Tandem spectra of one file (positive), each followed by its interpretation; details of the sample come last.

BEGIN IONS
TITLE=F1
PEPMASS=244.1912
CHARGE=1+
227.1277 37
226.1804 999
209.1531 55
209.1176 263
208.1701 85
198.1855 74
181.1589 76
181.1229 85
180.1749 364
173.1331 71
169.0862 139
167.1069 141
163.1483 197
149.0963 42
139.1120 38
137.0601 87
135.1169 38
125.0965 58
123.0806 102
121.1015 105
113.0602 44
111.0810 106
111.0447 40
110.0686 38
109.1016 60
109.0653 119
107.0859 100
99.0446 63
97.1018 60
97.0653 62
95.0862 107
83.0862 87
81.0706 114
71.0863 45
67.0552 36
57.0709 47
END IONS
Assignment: C13H26NO3+; most likely C13H25NO3 as [M+H]+. No structure assigned. Class: Fatty Acyls. Estimated probability 0.93. RT 13.0 min.
Peaks:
- 57.0709 C4H9+ (loss of C9H17NO3)
- 71.0863 C5H11+ (loss of C8H15NO3)
- 81.0706 C6H9+ (loss of C7H17NO3)
- 83.0862 C6H11+ (loss of C7H15NO3)
- 95.0862 C7H11+ (loss of C6H15NO3)
- 97.0653 C6H9O+ (loss of C7H17NO2)
- 97.1018 C7H13+ (loss of C6H13NO3)
- 99.0446 C5H7O2+ (loss of C8H19NO)
- 107.0859 C8H11+ (loss of C5H15NO3)
- 109.0653 C7H9O+ (loss of C6H17NO2)
- 109.1016 C8H13+ (loss of C5H13NO3)
- 111.0810 C7H11O+ (loss of C6H15NO2)
- 113.0602 C6H9O2+ (loss of C7H17NO)
- 121.1015 C9H13+ (loss of C4H13NO3)
- 125.0965 C8H13O+ (loss of C5H13NO2)
- 149.0963 C10H13O+ (loss of C3H13NO2)
- 163.1483 C12H19+ (loss of CH7NO3)
- 167.1069 C10H15O2+ (loss of C3H11NO)
- 173.1331 C13H17+ (loss of H9NO3)
- 180.1749 C12H22N+ (loss of CH2O2 + H2O)
- 181.1229 C11H17O2+ (loss of C2H9NO)
- 181.1589 C12H21O+ (loss of CH5NO2)
- 198.1855 C12H24NO+ (loss of CH2O2)
- 208.1701 C13H22NO+ (loss of 2 H2O)
- 226.1804 C13H24NO2+ (loss of H2O)
Possible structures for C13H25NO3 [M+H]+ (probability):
- 13-amino-13-oxotridecanoic acid, NC(=O)CCCCCCCCCCCC(=O)O (in silico) (0.21)
- something else (0.79)

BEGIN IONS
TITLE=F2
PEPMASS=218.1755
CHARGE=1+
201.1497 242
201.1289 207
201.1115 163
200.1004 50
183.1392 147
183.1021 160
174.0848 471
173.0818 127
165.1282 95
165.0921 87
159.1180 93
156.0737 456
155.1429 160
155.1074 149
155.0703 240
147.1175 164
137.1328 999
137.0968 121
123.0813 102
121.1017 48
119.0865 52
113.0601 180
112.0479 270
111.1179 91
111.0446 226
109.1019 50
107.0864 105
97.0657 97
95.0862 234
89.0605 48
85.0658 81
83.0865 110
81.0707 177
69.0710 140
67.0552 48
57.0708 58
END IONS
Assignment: Ion formula C11H24NO3+; adduct and structure open. Estimated probability 0.94. RT 13.2 min.
Peaks:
- 57.0708 C4H9+ (loss of C7H15NO3)
- 67.0552 C5H7+ (loss of C6H17NO3)
- 69.0710 C5H9+ (loss of C6H15NO3)
- 81.0707 C6H9+ (loss of C5H15NO3)
- 83.0865 C6H11+ (loss of C5H13NO3)
- 85.0658 C5H9O+ (loss of C6H15NO2)
- 95.0862 C7H11+ (loss of C4H13NO3)
- 97.0657 C6H9O+ (loss of C5H15NO2)
- 107.0864 C8H11+ (loss of C3H13NO3)
- 109.1019 C8H13+ (loss of C3H11NO3)
- 111.0446 C6H7O2+ (loss of C5H17NO)
- 111.1179 C8H15+ (loss of C3H9NO3)
- 113.0601 C6H9O2+ (loss of C5H15NO)
- 119.0865 C9H11+ (loss of C2H13NO3)
- 121.1017 C9H13+ (loss of C2H11NO3)
- 137.0968 C9H13O+ (loss of C2H11NO2)
- 137.1328 C10H17+ (loss of CH7NO3)
- 147.1175 C11H15+ (loss of H9NO3)
- 155.1074 C9H15O2+ (loss of C2H9NO)
- 165.1282 C11H17O+ (loss of 2 H2O + NH3)
- 183.1392 C11H19O2+ (loss of H2O + NH3)
- 201.1497 C11H21O3+ (loss of NH3)

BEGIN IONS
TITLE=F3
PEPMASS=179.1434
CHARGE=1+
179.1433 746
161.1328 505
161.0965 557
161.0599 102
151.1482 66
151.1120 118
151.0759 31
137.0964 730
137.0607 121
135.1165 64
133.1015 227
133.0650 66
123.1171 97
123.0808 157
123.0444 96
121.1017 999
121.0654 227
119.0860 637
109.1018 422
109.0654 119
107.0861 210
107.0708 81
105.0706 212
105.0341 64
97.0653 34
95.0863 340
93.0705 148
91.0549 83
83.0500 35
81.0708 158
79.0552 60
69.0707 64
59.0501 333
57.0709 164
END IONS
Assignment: Ion formula C12H19O+; adduct and structure open. Estimated probability 1.00. RT 13.2 min.
Peaks:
- 57.0709 C4H9+ (loss of C8H10O)
- 59.0501 C3H7O+ (loss of C9H12)
- 69.0707 C5H9+ (loss of C7H10O)
- 79.0552 C6H7+ (loss of C6H12O)
- 81.0708 C6H9+ (loss of C6H10O)
- 91.0549 C7H7+ (loss of C5H12O)
- 93.0705 C7H9+ (loss of C5H10O)
- 95.0863 C7H11+ (loss of C5H8O)
- 105.0706 C8H9+ (loss of C4H10O)
- 107.0861 C8H11+ (loss of C4H8O)
- 109.0654 C7H9O+ (loss of C5H10)
- 109.1018 C8H13+ (loss of C4H6O)
- 119.0860 C9H11+ (loss of C3H8O)
- 121.0654 C8H9O+ (loss of C4H10)
- 121.1017 C9H13+ (loss of C3H6O)
- 123.1171 C9H15+ (loss of C3H4O)
- 133.1015 C10H13+ (loss of C2H6O)
- 137.0964 C9H13O+ (loss of C3H6)
- 151.1120 C10H15O+ (loss of C2H4)
- 151.1482 C11H19+ (loss of CO)
- 161.1328 C12H17+ (loss of H2O)
- 179.1433 C12H19O+ precursor

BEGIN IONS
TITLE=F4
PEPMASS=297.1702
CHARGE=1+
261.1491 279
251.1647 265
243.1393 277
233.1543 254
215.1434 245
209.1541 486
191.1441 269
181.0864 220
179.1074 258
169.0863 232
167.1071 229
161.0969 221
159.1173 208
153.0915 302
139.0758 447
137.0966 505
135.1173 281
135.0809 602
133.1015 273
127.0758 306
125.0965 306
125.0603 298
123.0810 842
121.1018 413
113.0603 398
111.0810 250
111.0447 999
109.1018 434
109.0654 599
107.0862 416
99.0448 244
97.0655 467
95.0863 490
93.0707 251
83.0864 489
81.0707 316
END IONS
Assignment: Ion formula C16H25O5+; adduct and structure open. Estimated probability 0.99. RT 13.0 min.
Peaks:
- 81.0707 C6H9+
- 83.0864 C6H11+
- 93.0707 C7H9+
- 95.0863 C7H11+
- 97.0655 C6H9O+
- 99.0448 C5H7O2+ (loss of C11H18O3)
- 107.0862 C8H11+ (loss of C8H14O5)
- 109.0654 C7H9O+ (loss of C9H16O4)
- 109.1018 C8H13+ (loss of C8H12O5)
- 111.0447 C6H7O2+ (loss of C10H18O3)
- 111.0810 C7H11O+ (loss of C9H14O4)
- 113.0603 C6H9O2+ (loss of C10H16O3)
- 121.1018 C9H13+ (loss of C7H12O5)
- 125.0603 C7H9O2+ (loss of C9H16O3)
- 125.0965 C8H13O+ (loss of C8H12O4)
- 127.0758 C7H11O2+ (loss of C9H14O3)
- 133.1015 C10H13+ (loss of C6H12O5)
- 135.0809 C9H11O+ (loss of C7H14O4)
- 135.1173 C10H15+ (loss of C6H10O5)
- 137.0966 C9H13O+ (loss of C7H12O4)
- 139.0758 C8H11O2+ (loss of C8H14O3)
- 153.0915 C9H13O2+ (loss of C7H12O3)
- 159.1173 C12H15+ (loss of C4H10O5)
- 161.0969 C11H13O+ (loss of C5H12O4)
- 167.1071 C10H15O2+ (loss of C6H10O3)
- 169.0863 C9H13O3+ (loss of C7H12O2)
- 179.1074 C11H15O2+ (loss of C5H10O3)
- 181.0864 C10H13O3+ (loss of C6H12O2)
- 191.1441 C13H19O+ (loss of C3H6O4)
- 209.1541 C13H21O2+ (loss of C3H4O3)
- 215.1434 C15H19O+ (loss of CH6O4)
- 233.1543 C15H21O2+ (loss of CH2O2 + H2O)
- 243.1393 C16H19O2+ (loss of 3 H2O)
- 251.1647 C15H23O3+ (loss of CH2O2)
- 261.1491 C16H21O3+ (loss of 2 H2O)

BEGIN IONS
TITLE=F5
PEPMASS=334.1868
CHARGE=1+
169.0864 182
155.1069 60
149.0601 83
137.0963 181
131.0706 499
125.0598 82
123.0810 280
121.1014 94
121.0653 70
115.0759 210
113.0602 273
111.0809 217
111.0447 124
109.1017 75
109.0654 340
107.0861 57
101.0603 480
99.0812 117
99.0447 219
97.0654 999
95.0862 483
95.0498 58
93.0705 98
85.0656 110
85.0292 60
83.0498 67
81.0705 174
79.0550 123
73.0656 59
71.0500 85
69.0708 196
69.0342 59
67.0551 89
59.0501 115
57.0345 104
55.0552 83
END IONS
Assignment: C15H28NO7+; most likely C15H24O7 as [M+NH4]+. No structure assigned. Estimated probability 0.90. RT 13.1 min.
Peaks:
- 55.0552 C4H7+
- 57.0345 C3H5O+
- 59.0501 C3H7O+
- 67.0551 C5H7+
- 69.0342 C4H5O+
- 69.0708 C5H9+
- 71.0500 C4H7O+
- 73.0656 C4H9O+
- 79.0550 C6H7+
- 81.0705 C6H9+
- 83.0498 C5H7O+
- 85.0292 C4H5O2+
- 85.0656 C5H9O+
- 93.0705 C7H9+
- 95.0498 C6H7O+
- 95.0862 C7H11+
- 97.0654 C6H9O+
- 99.0447 C5H7O2+
- 99.0812 C6H11O+
- 101.0603 C5H9O2+
- 107.0861 C8H11+
- 109.0654 C7H9O+
- 109.1017 C8H13+
- 111.0447 C6H7O2+
- 111.0809 C7H11O+
- 113.0602 C6H9O2+
- 115.0759 C6H11O2+
- 121.0653 C8H9O+
- 121.1014 C9H13+
- 125.0598 C7H9O2+
- 131.0706 C6H11O3+
- 137.0963 C9H13O+ (loss of C6H15NO6)
- 149.0601 C9H9O2+ (loss of C6H19NO5)
- 155.1069 C9H15O2+ (loss of C6H13NO5)
- 169.0864 C9H13O3+ (loss of C6H15NO4)
Possible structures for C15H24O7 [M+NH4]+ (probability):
- CC1(C)OCC(C2OC(C)(C)OC2C2OC(C)(C)OC2=O)O1 (0.11)
- something else (0.89)

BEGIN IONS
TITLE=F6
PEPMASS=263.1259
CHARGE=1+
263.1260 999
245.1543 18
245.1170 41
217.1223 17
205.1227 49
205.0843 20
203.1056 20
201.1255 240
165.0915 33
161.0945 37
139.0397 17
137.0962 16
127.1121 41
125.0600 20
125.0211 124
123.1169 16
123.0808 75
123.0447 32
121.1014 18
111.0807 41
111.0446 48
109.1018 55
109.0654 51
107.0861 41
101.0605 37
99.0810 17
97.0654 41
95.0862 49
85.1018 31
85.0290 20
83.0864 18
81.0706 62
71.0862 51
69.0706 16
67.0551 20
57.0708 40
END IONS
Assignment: C13H20NaO4+; most likely C13H20O4 as [M+Na]+. No structure assigned. Estimated probability 0.99. RT 13.3 min.
Peaks:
- 57.0708 C4H9+
- 67.0551 C5H7+ (loss of C8H13NaO4)
- 69.0706 C5H9+ (loss of C8H11NaO4)
- 71.0862 C5H11+ (loss of C8H9NaO4)
- 81.0706 C6H9+ (loss of C7H11NaO4)
- 83.0864 C6H11+ (loss of C7H9NaO4)
- 85.0290 C4H5O2+ (loss of C9H15NaO2)
- 85.1018 C6H13+ (loss of C7H7NaO4)
- 95.0862 C7H11+ (loss of C6H9NaO4)
- 97.0654 C6H9O+ (loss of C7H11NaO3)
- 99.0810 C6H11O+ (loss of C7H9NaO3)
- 101.0605 C5H9O2+ (loss of C8H11NaO2)
- 107.0861 C8H11+ (loss of C5H9NaO4)
- 109.0654 C7H9O+ (loss of C6H11NaO3)
- 109.1018 C8H13+ (loss of C5H7NaO4)
- 111.0446 C6H7O2+ (loss of C7H13NaO2)
- 111.0807 C7H11O+ (loss of C6H9NaO3)
- 121.1014 C9H13+ (loss of C4H7NaO4)
- 123.0447 C7H7O2+ (loss of C6H13NaO2)
- 123.1169 C9H15+ (loss of C4H5NaO4)
- 125.0211 C4H6NaO3+ (loss of C9H14O)
- 125.0600 C7H9O2+ (loss of C6H11NaO2)
- 127.1121 C8H15O+ (loss of C5H5NaO3)
- 137.0962 C9H13O+ (loss of C4H7NaO3)
- 139.0397 C7H7O3+ (loss of C6H13NaO)
- 161.0945 C9H14NaO+ (loss of C4H6O3)
- 165.0915 C10H13O2+ (loss of C3H7NaO2)
- 201.1255 C12H18NaO+ (loss of CH2O3)
- 203.1056 C11H16NaO2+ (loss of C2H4O2)
- 205.0843 C10H14NaO3+ (loss of C3H6O)
- 205.1227 C13H17O2+ (loss of H3NaO2)
- 217.1223 C12H18NaO2+ (loss of CH2O2)
- 245.1170 C13H18NaO3+ (loss of H2O)
- 263.1260 C13H20NaO4+ precursor

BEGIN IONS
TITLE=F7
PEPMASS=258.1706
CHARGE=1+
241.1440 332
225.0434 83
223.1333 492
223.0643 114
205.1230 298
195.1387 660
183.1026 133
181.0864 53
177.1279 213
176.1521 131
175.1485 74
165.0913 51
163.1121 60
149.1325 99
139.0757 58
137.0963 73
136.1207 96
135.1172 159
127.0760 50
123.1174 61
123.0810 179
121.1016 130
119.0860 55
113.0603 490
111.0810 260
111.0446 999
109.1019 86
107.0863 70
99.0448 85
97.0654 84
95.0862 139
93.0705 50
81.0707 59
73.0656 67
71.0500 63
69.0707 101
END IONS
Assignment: Ion formula C13H24NO4+; adduct and structure open. Estimated probability 1.00. RT 13.0 min.
Peaks:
- 69.0707 C5H9+ (loss of C8H15NO4)
- 71.0500 C4H7O+ (loss of C9H17NO3)
- 73.0656 C4H9O+ (loss of C9H15NO3)
- 81.0707 C6H9+ (loss of C7H15NO4)
- 93.0705 C7H9+ (loss of C6H15NO4)
- 95.0862 C7H11+ (loss of C6H13NO4)
- 97.0654 C6H9O+ (loss of C7H15NO3)
- 99.0448 C5H7O2+ (loss of C8H17NO2)
- 107.0863 C8H11+ (loss of C5H13NO4)
- 109.1019 C8H13+ (loss of C5H11NO4)
- 111.0446 C6H7O2+ (loss of C7H17NO2)
- 111.0810 C7H11O+ (loss of C6H13NO3)
- 113.0603 C6H9O2+ (loss of C7H15NO2)
- 119.0860 C9H11+ (loss of C4H13NO4)
- 121.1016 C9H13+ (loss of C4H11NO4)
- 123.1174 C9H15+ (loss of C4H9NO4)
- 127.0760 C7H11O2+ (loss of C6H13NO2)
- 135.1172 C10H15+ (loss of C3H9NO4)
- 137.0963 C9H13O+ (loss of C4H11NO3)
- 139.0757 C8H11O2+ (loss of C5H13NO2)
- 149.1325 C11H17+ (loss of C2H7NO4)
- 163.1121 C11H15O+ (loss of C2H9NO3)
- 165.0913 C10H13O2+ (loss of C3H11NO2)
- 177.1279 C12H17O+ (loss of CH7NO3)
- 181.0864 C10H13O3+ (loss of C3H11NO)
- 183.1026 C10H15O3+ (loss of C3H9NO)
- 195.1387 C12H19O2+ (loss of CH5NO2)
- 205.1230 C13H17O2+ (loss of 2 H2O + NH3)
- 223.1333 C13H19O3+ (loss of H2O + NH3)
- 241.1440 C13H21O4+ (loss of NH3)

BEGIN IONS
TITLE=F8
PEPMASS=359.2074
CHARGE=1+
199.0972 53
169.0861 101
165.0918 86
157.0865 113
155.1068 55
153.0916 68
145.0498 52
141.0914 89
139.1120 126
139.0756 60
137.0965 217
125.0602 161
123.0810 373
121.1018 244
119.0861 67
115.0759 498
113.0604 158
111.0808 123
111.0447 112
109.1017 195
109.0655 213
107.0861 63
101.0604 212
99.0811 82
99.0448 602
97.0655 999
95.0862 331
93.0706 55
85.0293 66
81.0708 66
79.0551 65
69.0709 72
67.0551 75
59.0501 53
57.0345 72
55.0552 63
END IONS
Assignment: Ion formula C18H31O7+; adduct and structure open. Estimated probability 0.90. RT 13.2 min.
Peaks:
- 55.0552 C4H7+
- 57.0345 C3H5O+
- 59.0501 C3H7O+
- 67.0551 C5H7+
- 69.0709 C5H9+
- 79.0551 C6H7+
- 81.0708 C6H9+
- 85.0293 C4H5O2+
- 93.0706 C7H9+
- 95.0862 C7H11+
- 97.0655 C6H9O+
- 99.0448 C5H7O2+
- 99.0811 C6H11O+
- 101.0604 C5H9O2+
- 107.0861 C8H11+
- 109.0655 C7H9O+
- 109.1017 C8H13+
- 111.0447 C6H7O2+
- 111.0808 C7H11O+
- 113.0604 C6H9O2+
- 115.0759 C6H11O2+
- 119.0861 C9H11+
- 121.1018 C9H13+
- 125.0602 C7H9O2+
- 137.0965 C9H13O+
- 139.0756 C8H11O2+
- 139.1120 C9H15O+
- 141.0914 C8H13O2+
- 145.0498 C6H9O4+
- 153.0916 C9H13O2+
- 155.1068 C9H15O2+
- 157.0865 C8H13O3+
- 165.0918 C10H13O2+ (loss of C8H18O5)
- 169.0861 C9H13O3+ (loss of C9H18O4)
- 199.0972 C10H15O4+ (loss of C8H16O3)

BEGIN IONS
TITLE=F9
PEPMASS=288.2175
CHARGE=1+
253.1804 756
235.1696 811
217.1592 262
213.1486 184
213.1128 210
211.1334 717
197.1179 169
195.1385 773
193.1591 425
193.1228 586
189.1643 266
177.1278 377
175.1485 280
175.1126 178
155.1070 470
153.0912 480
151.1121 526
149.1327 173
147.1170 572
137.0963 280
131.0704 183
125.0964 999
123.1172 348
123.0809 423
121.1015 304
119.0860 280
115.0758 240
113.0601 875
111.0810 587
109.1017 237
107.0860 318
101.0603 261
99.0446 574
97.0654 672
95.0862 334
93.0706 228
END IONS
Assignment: C15H30NO4+; most likely C15H26O4 as [M+NH4]+. No structure assigned. Estimated probability 0.93. RT 13.1 min.
Peaks:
- 93.0706 C7H9+ (loss of C8H21NO4)
- 95.0862 C7H11+ (loss of C8H19NO4)
- 97.0654 C6H9O+ (loss of C9H21NO3)
- 99.0446 C5H7O2+ (loss of C10H23NO2)
- 101.0603 C5H9O2+ (loss of C10H21NO2)
- 107.0860 C8H11+ (loss of C7H19NO4)
- 109.1017 C8H13+ (loss of C7H17NO4)
- 111.0810 C7H11O+ (loss of C8H19NO3)
- 113.0601 C6H9O2+ (loss of C9H21NO2)
- 115.0758 C6H11O2+ (loss of C9H19NO2)
- 119.0860 C9H11+ (loss of C6H19NO4)
- 121.1015 C9H13+ (loss of C6H17NO4)
- 123.1172 C9H15+ (loss of C6H15NO4)
- 125.0964 C8H13O+ (loss of C7H17NO3)
- 131.0704 C6H11O3+ (loss of C9H19NO)
- 137.0963 C9H13O+ (loss of C6H17NO3)
- 147.1170 C11H15+ (loss of C4H15NO4)
- 149.1327 C11H17+ (loss of C4H13NO4)
- 151.1121 C10H15O+ (loss of C5H15NO3)
- 153.0912 C9H13O2+ (loss of C6H17NO2)
- 155.1070 C9H15O2+ (loss of C6H15NO2)
- 175.1126 C12H15O+ (loss of C3H15NO3)
- 175.1485 C13H19+ (loss of C2H11NO4)
- 177.1278 C12H17O+ (loss of C3H13NO3)
- 189.1643 C14H21+ (loss of CH9NO4)
- 193.1228 C12H17O2+ (loss of C3H13NO2)
- 193.1591 C13H21O+ (loss of C2H9NO3)
- 195.1385 C12H19O2+ (loss of C3H11NO2)
- 211.1334 C12H19O3+ (loss of C3H11NO)
- 217.1592 C15H21O+ (loss of H9NO3)
- 235.1696 C15H23O2+ (loss of 2 H2O + NH3)
- 253.1804 C15H25O3+ (loss of H2O + NH3)

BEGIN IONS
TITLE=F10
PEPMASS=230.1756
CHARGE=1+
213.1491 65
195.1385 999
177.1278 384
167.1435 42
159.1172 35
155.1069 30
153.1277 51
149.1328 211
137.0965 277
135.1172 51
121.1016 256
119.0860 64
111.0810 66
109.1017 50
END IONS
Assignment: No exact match. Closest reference: 2-((1S)-1-Hydroxypentyl)-4-methoxy-2,3-dihydropyran-6-one, CCCCC(O)C1CC(OC)=CC(=O)O1 ([M+NH4]+ 232.1543), shifted by -1.9793 (+CH2 -O). (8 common, 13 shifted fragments) Formula C12H20O3, [M+NH4]+. Treat the relationship as a lead only. RT 13.1 min.
Peaks:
- 109.1017 C8H13+ (loss of C4H11NO3)
- 111.0810 C7H11O+ (loss of C5H13NO2)
- 119.0860 C9H11+ (loss of C3H13NO3)
- 121.1016 C9H13+ (loss of C3H11NO3)
- 135.1172 C10H15+ (loss of C2H9NO3)
- 137.0965 C9H13O+ (loss of C3H11NO2)
- 149.1328 C11H17+ (loss of CH7NO3)
- 153.1277 C10H17O+ (loss of C2H7NO2)
- 155.1069 C9H15O2+ (loss of C3H9NO)
- 167.1435 C11H19O+ (loss of CH5NO2)
- 177.1278 C12H17O+ (loss of 2 H2O + NH3)
- 195.1385 C12H19O2+ (loss of H2O + NH3)
- 213.1491 C12H21O3+ (loss of NH3)

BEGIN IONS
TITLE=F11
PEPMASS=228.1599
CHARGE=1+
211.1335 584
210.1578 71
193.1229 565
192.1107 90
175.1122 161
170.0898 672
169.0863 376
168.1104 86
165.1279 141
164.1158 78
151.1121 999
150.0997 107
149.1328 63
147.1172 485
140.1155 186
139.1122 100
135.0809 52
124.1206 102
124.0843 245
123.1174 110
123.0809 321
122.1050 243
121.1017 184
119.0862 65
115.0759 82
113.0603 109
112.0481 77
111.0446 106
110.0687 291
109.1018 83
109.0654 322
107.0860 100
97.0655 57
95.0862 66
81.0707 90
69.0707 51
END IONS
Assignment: C12H22NO3+; most likely C12H18O3 as [M+NH4]+. No structure assigned. Estimated probability 0.99. RT 13.3 min.
Peaks:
- 69.0707 C5H9+ (loss of C7H13NO3)
- 81.0707 C6H9+ (loss of C6H13NO3)
- 95.0862 C7H11+ (loss of C5H11NO3)
- 97.0655 C6H9O+ (loss of C6H13NO2)
- 107.0860 C8H11+ (loss of C4H11NO3)
- 109.0654 C7H9O+ (loss of C5H13NO2)
- 109.1018 C8H13+ (loss of C4H9NO3)
- 111.0446 C6H7O2+ (loss of C6H15NO)
- 113.0603 C6H9O2+ (loss of C6H13NO)
- 115.0759 C6H11O2+ (loss of C6H11NO)
- 119.0862 C9H11+ (loss of C3H11NO3)
- 121.1017 C9H13+ (loss of C3H9NO3)
- 123.1174 C9H15+ (loss of C3H7NO3)
- 135.0809 C9H11O+ (loss of C3H11NO2)
- 139.1122 C9H15O+ (loss of C3H7NO2)
- 147.1172 C11H15+ (loss of CH7NO3)
- 149.1328 C11H17+ (loss of CH5NO3)
- 151.1121 C10H15O+ (loss of C2H7NO2)
- 165.1279 C11H17O+ (loss of CH5NO2)
- 169.0863 C9H13O3+ (loss of C3H9N)
- 175.1122 C12H15O+ (loss of 2 H2O + NH3)
- 193.1229 C12H17O2+ (loss of H2O + NH3)
- 211.1335 C12H19O3+ (loss of NH3)

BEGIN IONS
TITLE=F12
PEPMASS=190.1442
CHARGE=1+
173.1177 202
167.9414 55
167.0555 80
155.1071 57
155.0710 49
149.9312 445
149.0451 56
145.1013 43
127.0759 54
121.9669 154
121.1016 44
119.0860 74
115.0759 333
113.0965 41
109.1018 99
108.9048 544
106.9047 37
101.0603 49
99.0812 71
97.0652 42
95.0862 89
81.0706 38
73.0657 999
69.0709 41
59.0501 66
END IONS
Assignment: C9H20NO3+; most likely C9H16O3 as [M+NH4]+. No structure assigned. Estimated probability 0.99. RT 13.0 min.
Peaks:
- 59.0501 C3H7O+ (loss of C6H13NO2)
- 69.0709 C5H9+ (loss of C4H11NO3)
- 73.0657 C4H9O+ (loss of C5H11NO2)
- 95.0862 C7H11+ (loss of C2H9NO3)
- 97.0652 C6H9O+ (loss of C3H11NO2)
- 99.0812 C6H11O+ (loss of C3H9NO2)
- 101.0603 C5H9O2+ (loss of C4H11NO)
- 109.1018 C8H13+ (loss of CH7NO3)
- 113.0965 C7H13O+ (loss of C2H7NO2)
- 115.0759 C6H11O2+ (loss of C3H9NO)
- 119.0860 C9H11+ (loss of H9NO3)
- 127.0759 C7H11O2+ (loss of C2H9NO)
- 155.1071 C9H15O2+ (loss of H2O + NH3)
- 173.1177 C9H17O3+ (loss of NH3)

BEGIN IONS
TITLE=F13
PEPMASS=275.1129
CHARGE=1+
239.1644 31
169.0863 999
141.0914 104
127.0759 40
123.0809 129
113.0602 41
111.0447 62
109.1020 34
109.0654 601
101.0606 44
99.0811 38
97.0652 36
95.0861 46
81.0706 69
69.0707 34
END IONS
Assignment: Best ion formula, uncertain: C12H19O7+. Estimated probability 0.65. RT 13.3 min.
Peaks:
- 81.0706 C6H9+ (loss of C6H10O7)
- 95.0861 C7H11+ (loss of C5H8O7)
- 101.0606 C5H9O2+ (loss of C7H10O5)
- 109.0654 C7H9O+ (loss of C5H10O6)
- 111.0447 C6H7O2+ (loss of C6H12O5)
- 113.0602 C6H9O2+ (loss of C6H10O5)
- 127.0759 C7H11O2+ (loss of C5H8O5)
- 141.0914 C8H13O2+ (loss of C4H6O5)
- 169.0863 C9H13O3+ (loss of C3H6O4)

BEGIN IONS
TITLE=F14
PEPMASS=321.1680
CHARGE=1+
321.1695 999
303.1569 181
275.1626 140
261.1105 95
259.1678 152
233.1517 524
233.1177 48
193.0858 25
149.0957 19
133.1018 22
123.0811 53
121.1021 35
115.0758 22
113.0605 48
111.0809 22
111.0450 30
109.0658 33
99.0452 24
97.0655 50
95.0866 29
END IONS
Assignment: C16H26NaO5+; most likely C16H26O5 as [M+Na]+. No structure assigned. Estimated probability 0.91. RT 13.2 min.
Peaks:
- 95.0866 C7H11+
- 97.0655 C6H9O+
- 99.0452 C5H7O2+
- 109.0658 C7H9O+
- 111.0450 C6H7O2+
- 111.0809 C7H11O+
- 113.0605 C6H9O2+
- 115.0758 C6H11O2+
- 121.1021 C9H13+
- 133.1018 C10H13+ (loss of C6H13NaO5)
- 233.1177 C14H17O3+ (loss of C2H9NaO2)
- 233.1517 C13H22NaO2+ (loss of C3H4O3)
- 259.1678 C15H24NaO2+ (loss of CH2O3)
- 261.1105 C13H18NaO4+ (loss of C3H8O)
- 275.1626 C15H24NaO3+ (loss of CH2O2)
- 321.1695 C16H26NaO5+ precursor
Possible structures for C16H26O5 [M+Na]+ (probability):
- CC1CCC2(C)C(C)C(O)OC3OC4(C)CCC1C32OO4 (0.13)
- CC1CCC2C(C)C(O)OC3OC4(C)CCC1C32COO4 (0.07)
- CC1CCC2C(C)C(O)OC3OC4(C)CCCC1C32OO4 (0.03)
- something else (0.77)

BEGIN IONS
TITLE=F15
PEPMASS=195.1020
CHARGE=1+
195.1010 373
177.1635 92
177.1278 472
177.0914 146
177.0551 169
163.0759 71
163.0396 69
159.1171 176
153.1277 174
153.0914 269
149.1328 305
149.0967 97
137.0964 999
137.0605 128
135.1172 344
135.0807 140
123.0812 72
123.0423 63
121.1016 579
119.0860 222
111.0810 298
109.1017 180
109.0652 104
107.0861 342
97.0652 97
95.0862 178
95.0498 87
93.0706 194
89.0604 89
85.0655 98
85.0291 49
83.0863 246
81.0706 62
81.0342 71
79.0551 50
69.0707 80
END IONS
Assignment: C11H15O3+; most likely C11H14O3 as [M+H]+. No structure assigned. Estimated probability 0.95. RT 13.3 min.
Peaks:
- 69.0707 C5H9+ (loss of C6H6O3)
- 79.0551 C6H7+ (loss of C5H8O3)
- 81.0342 C5H5O+ (loss of C6H10O2)
- 81.0706 C6H9+ (loss of C5H6O3)
- 83.0863 C6H11+ (loss of C5H4O3)
- 85.0291 C4H5O2+ (loss of C7H10O)
- 85.0655 C5H9O+ (loss of C6H6O2)
- 93.0706 C7H9+ (loss of C4H6O3)
- 95.0498 C6H7O+ (loss of C5H8O2)
- 95.0862 C7H11+ (loss of C4H4O3)
- 97.0652 C6H9O+ (loss of C5H6O2)
- 107.0861 C8H11+ (loss of C3H4O3)
- 109.0652 C7H9O+ (loss of C4H6O2)
- 109.1017 C8H13+ (loss of C3H2O3)
- 111.0810 C7H11O+ (loss of C4H4O2)
- 119.0860 C9H11+ (loss of C2H4O3)
- 121.1016 C9H13+ (loss of C2H2O3)
- 135.0807 C9H11O+ (loss of C2H4O2)
- 137.0605 C8H9O2+ (loss of C3H6O)
- 137.0964 C9H13O+ (loss of C2H2O2)
- 149.0967 C10H13O+ (loss of CH2O2)
- 153.0914 C9H13O2+ (loss of C2H2O)
- 163.0759 C10H11O2+ (loss of CH4O)
- 177.0914 C11H13O2+ (loss of H2O)
- 195.1010 C11H15O3+ precursor

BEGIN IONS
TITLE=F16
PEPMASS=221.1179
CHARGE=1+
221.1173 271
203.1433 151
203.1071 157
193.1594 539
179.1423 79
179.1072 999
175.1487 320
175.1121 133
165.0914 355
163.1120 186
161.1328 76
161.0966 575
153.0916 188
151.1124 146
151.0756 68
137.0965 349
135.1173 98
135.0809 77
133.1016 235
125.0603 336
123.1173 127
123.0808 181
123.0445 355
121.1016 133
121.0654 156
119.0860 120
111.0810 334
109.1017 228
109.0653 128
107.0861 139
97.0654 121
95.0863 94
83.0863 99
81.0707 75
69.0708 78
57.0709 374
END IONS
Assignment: Ion formula C13H17O3+; adduct and structure open. Estimated probability 1.00. RT 13.0 min.
Peaks:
- 57.0709 C4H9+ (loss of C9H8O3)
- 69.0708 C5H9+ (loss of C8H8O3)
- 81.0707 C6H9+ (loss of C7H8O3)
- 83.0863 C6H11+ (loss of C7H6O3)
- 95.0863 C7H11+ (loss of C6H6O3)
- 97.0654 C6H9O+ (loss of C7H8O2)
- 107.0861 C8H11+ (loss of C5H6O3)
- 109.0653 C7H9O+ (loss of C6H8O2)
- 109.1017 C8H13+ (loss of C5H4O3)
- 111.0810 C7H11O+ (loss of C6H6O2)
- 119.0860 C9H11+ (loss of C4H6O3)
- 121.0654 C8H9O+ (loss of C5H8O2)
- 121.1016 C9H13+ (loss of C4H4O3)
- 123.0445 C7H7O2+ (loss of C6H10O)
- 123.1173 C9H15+ (loss of C4H2O3)
- 125.0603 C7H9O2+ (loss of C6H8O)
- 133.1016 C10H13+ (loss of C3H4O3)
- 135.0809 C9H11O+ (loss of C4H6O2)
- 135.1173 C10H15+ (loss of C3H2O3)
- 137.0965 C9H13O+ (loss of C4H4O2)
- 151.0756 C9H11O2+ (loss of C4H6O)
- 151.1124 C10H15O+ (loss of C3H2O2)
- 153.0916 C9H13O2+ (loss of C4H4O)
- 161.0966 C11H13O+ (loss of C2H4O2)
- 163.1120 C11H15O+ (loss of C2H2O2)
- 165.0914 C10H13O2+ (loss of C3H4O)
- 175.1121 C12H15O+ (loss of CH2O2)
- 179.1072 C11H15O2+ (loss of C2H2O)
- 203.1071 C13H15O2+ (loss of H2O)
- 221.1173 C13H17O3+ precursor

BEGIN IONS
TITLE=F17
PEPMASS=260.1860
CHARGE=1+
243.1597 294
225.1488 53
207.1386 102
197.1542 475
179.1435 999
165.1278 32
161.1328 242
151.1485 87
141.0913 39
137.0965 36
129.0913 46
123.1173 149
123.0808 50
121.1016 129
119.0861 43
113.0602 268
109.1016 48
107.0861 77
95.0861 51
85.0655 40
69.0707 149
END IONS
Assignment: Ion formula C13H26NO4+; adduct and structure open. Estimated probability 1.00. RT 13.3 min.
Peaks:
- 69.0707 C5H9+ (loss of C8H17NO4)
- 85.0655 C5H9O+ (loss of C8H17NO3)
- 95.0861 C7H11+ (loss of C6H15NO4)
- 107.0861 C8H11+ (loss of C5H15NO4)
- 109.1016 C8H13+ (loss of C5H13NO4)
- 113.0602 C6H9O2+ (loss of C7H17NO2)
- 119.0861 C9H11+ (loss of C4H15NO4)
- 121.1016 C9H13+ (loss of C4H13NO4)
- 123.1173 C9H15+ (loss of C4H11NO4)
- 129.0913 C7H13O2+ (loss of C6H13NO2)
- 151.1485 C11H19+ (loss of C2H7NO4)
- 161.1328 C12H17+ (loss of CH9NO4)
- 179.1435 C12H19O+ (loss of CH7NO3)
- 197.1542 C12H21O2+ (loss of CH5NO2)
- 207.1386 C13H19O2+ (loss of 2 H2O + NH3)
- 225.1488 C13H21O3+ (loss of H2O + NH3)
- 243.1597 C13H23O4+ (loss of NH3)

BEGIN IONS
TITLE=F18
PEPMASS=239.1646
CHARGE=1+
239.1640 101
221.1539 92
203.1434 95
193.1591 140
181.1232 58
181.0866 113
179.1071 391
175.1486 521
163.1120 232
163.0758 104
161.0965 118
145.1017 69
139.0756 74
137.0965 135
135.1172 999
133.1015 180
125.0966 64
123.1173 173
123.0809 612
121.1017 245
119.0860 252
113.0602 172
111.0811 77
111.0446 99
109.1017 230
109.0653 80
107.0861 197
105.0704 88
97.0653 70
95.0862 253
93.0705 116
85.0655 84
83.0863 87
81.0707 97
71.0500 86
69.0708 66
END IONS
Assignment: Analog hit: Walleminone | C=C1CC(O)C(O)C(C)C(=O)CC2C1CC2(C)C | [M+H]+ | delta -14.0157 | -CH2. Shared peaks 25, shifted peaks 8. Formula C14H22O3, [M+H]+. Most simply one CH2 fewer (demethylated form or lower homolog), position undetermined. The scaffold is a hypothesis. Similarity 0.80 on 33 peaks. RT 13.0 min.
Peaks:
- 69.0708 C5H9+ (loss of C9H14O3)
- 71.0500 C4H7O+ (loss of C10H16O2)
- 81.0707 C6H9+ (loss of C8H14O3)
- 83.0863 C6H11+ (loss of C8H12O3)
- 85.0655 C5H9O+ (loss of C9H14O2)
- 93.0705 C7H9+ (loss of C7H14O3)
- 95.0862 C7H11+ (loss of C7H12O3)
- 97.0653 C6H9O+ (loss of C8H14O2)
- 105.0704 C8H9+ (loss of C6H14O3)
- 107.0861 C8H11+ (loss of C6H12O3)
- 109.0653 C7H9O+ (loss of C7H14O2)
- 109.1017 C8H13+ (loss of C6H10O3)
- 111.0446 C6H7O2+ (loss of C8H16O)
- 111.0811 C7H11O+ (loss of C7H12O2)
- 119.0860 C9H11+ (loss of C5H12O3)
- 121.1017 C9H13+ (loss of C5H10O3)
- 123.1173 C9H15+ (loss of C5H8O3)
- 125.0966 C8H13O+ (loss of C6H10O2)
- 133.1015 C10H13+ (loss of C4H10O3)
- 135.1172 C10H15+ (loss of C4H8O3)
- 137.0965 C9H13O+ (loss of C5H10O2)
- 145.1017 C11H13+ (loss of C3H10O3)
- 161.0965 C11H13O+ (loss of C3H10O2)
- 163.1120 C11H15O+ (loss of C3H8O2)
- 175.1486 C13H19+ (loss of CH2O2 + H2O)
- 179.1071 C11H15O2+ (loss of C3H8O)
- 181.1232 C11H17O2+ (loss of C3H6O)
- 203.1434 C14H19O+ (loss of 2 H2O)
- 221.1539 C14H21O2+ (loss of H2O)
- 239.1640 C14H23O3+ precursor

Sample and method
Source given for the study: C57BL/6
Instrument: Q-Exactive
Study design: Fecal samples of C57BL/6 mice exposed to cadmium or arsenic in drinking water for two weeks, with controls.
Method: nanoLC Q-Exactive positive DDA
Study: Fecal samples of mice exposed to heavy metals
